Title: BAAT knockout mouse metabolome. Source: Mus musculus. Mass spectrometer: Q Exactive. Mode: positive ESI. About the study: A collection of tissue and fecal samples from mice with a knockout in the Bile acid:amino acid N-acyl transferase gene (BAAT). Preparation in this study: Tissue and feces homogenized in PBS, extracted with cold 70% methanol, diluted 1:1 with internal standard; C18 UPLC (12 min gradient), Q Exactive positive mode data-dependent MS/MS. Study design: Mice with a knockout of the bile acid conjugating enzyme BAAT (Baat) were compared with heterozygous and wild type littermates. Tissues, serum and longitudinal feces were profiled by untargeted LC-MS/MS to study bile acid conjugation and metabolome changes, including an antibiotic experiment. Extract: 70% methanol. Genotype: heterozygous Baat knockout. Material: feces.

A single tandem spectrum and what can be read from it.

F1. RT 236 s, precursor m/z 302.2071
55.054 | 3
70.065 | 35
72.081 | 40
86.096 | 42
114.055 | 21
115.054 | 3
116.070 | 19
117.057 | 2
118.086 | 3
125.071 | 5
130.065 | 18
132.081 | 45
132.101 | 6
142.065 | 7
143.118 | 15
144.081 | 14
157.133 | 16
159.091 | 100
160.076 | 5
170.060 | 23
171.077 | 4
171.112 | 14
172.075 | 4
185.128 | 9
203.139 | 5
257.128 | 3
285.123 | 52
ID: Likely formula C14H27N3O4 ([M+H]+, ion C14H28N3O4+).
Peaks: 203.139: C9H19N2O3+ (C5H9NO lost); 185.128: C9H17N2O2+ (C5H11NO2 lost); 171.112: C8H15N2O2+ (C6H13NO2 lost); 171.077: C7H11N2O3+ (C7H17NO lost); 160.076: C10H10NO+ (C4H18N2O3 lost); 159.091: C10H11N2+ (C4H17NO4 lost); 157.133: C8H17N2O+ (C6H11NO3 lost); 144.081: C10H10N+ (C4H18N2O4 lost); 143.118: C7H15N2O+ (C7H13NO3 lost); 142.065: C10H8N+ (C4H20N2O4 lost); 132.101: C6H14NO2+ (C8H14N2O2 lost); 132.081: C9H10N+ (C5H18N2O4 lost); 130.065: C9H8N+ (C5H20N2O4 lost); 125.071: C6H9N2O+ (C8H19NO3 lost); 116.070: C5H10NO2+ (C9H18N2O2 lost); 114.055: C5H8NO2+ (C9H20N2O2 lost); 86.096: C5H12N+; 72.081: C4H10N+; 70.065: C4H8N+
